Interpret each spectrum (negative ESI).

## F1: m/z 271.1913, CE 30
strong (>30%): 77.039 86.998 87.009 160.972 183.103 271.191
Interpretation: Ion formula C15H27O4-; adduct and structure open. Observed at 1694 s.

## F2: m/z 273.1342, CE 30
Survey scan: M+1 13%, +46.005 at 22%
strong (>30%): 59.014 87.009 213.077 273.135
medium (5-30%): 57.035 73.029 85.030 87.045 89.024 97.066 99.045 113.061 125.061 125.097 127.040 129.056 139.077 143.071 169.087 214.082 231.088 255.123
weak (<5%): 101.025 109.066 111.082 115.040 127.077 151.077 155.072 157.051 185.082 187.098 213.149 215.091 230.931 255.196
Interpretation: Ion formula C13H21O6-; adduct and structure open. Observed at 1695 s.

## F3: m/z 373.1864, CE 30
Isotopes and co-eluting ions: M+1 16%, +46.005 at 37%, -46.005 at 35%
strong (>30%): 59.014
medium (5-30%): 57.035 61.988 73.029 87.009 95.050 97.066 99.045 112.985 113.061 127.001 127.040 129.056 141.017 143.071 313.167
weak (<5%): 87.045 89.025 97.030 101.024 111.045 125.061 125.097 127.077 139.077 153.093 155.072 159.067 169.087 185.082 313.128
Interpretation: Ion formula C18H29O8-; adduct and structure open. Observed at 1696 s.

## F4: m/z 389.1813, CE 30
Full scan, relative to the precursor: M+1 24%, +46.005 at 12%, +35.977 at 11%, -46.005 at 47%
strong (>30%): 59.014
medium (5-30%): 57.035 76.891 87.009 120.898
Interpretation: Ion formula C18H29O9-; adduct and structure open. Observed at 1696 s.

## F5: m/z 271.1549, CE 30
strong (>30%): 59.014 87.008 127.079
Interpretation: Ion formula C14H23O5-; adduct and structure open. Observed at 1696 s.
Structure candidates, most likely first: dipentyl 2,3-dihydroxybutanedioate, CCCCCOC(=O)C(O)C(O)C(=O)OCCCCC as [M-H-H2O]-: 0.08; 3,7-dihydroxy-4,4,6,8-tetramethyl-5-oxodec-9-enoic acid, C=CC(C)C(O)C(C)C(=O)C(C)(C)C(O)CC(=O)O as [M-H]-: 0.06; none of these: 0.86

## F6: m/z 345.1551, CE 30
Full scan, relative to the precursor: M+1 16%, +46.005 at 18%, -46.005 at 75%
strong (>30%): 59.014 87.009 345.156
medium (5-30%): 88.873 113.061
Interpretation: Ion formula C16H25O8-; adduct and structure open. Observed at 1697 s.

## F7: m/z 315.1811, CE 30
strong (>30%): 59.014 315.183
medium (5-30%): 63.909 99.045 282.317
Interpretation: Ion formula C16H27O6-; adduct and structure open. Observed at 1697 s.

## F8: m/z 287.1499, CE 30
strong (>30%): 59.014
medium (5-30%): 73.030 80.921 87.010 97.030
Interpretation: Ion formula C14H23O6-; adduct and structure open. Observed at 1697 s.

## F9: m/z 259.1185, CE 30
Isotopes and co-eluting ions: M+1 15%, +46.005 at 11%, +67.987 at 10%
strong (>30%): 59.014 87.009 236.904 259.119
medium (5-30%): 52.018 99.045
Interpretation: Ion formula C12H19O6-; adduct and structure open. Observed at 1698 s.
Structure candidates for C12H20O6 [M-H]-, most likely first: 8-[(2S,4S)-2,4-dihydroxy-3-oxooxolan-2-yl]octanoic acid, O=C(O)CCCCCCCC1(O)OCC(O)C1=O: 0.18; CC1(C)C(=O)C1(O)C1(O)C(C)(C)C1(O)C(O)CO: 0.07; CC(C)=C(O)C1(O)C(O)C(O)C(O)(C=O)C1(C)C: 0.06; none of these: 0.69

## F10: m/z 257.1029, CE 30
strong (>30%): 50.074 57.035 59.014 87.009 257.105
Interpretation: Ion formula C12H17O6-; adduct and structure open. Observed at 1698 s.

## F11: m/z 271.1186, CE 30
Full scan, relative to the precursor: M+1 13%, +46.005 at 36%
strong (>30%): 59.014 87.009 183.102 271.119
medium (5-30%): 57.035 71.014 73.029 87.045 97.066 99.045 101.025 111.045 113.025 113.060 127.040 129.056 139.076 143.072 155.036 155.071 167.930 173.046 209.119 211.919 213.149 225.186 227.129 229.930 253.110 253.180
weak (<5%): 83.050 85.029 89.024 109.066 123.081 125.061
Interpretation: Ion formula C13H19O6-; adduct and structure open. Observed at 1699 s.

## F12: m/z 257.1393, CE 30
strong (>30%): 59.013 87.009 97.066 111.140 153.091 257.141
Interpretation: Ion formula C13H21O5-; adduct and structure open. Observed at 1699 s.

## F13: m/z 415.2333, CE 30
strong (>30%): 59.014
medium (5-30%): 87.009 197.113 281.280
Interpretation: Ion formula C21H35O8-; adduct and structure open. Observed at 1699 s.

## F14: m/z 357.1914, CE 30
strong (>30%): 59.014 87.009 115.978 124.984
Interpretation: Ion formula C18H29O7-; adduct and structure open. Observed at 1699 s.

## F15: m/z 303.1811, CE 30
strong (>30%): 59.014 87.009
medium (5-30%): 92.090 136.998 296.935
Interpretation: Ion formula C15H27O6-; adduct and structure open. Observed at 1699 s.

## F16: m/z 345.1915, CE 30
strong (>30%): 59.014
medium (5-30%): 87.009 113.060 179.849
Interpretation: Ion formula C17H29O7-; adduct and structure open. Observed at 1699 s.

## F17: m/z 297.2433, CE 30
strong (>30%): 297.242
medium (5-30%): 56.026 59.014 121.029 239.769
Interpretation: Ion formula C18H33O3-; adduct and structure open. Observed at 1700 s.

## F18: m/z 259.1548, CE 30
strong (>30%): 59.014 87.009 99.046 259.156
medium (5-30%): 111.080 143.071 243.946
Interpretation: Ion formula C13H23O5-; adduct and structure open. Observed at 1700 s.

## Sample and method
Organism: Caenorhabditis elegans
Instrument: Thermo Orbitrap ID-X Tribrid
Genotype: wild type
Material: whole worms (day 1 adults)
Medium: NGM plates with OP50, 51 mM NaCl
Method: negative mode lipidomics, C18
Time: day 1 adult
Sample metadata: sample source: C.Elegans tissue
Dataset: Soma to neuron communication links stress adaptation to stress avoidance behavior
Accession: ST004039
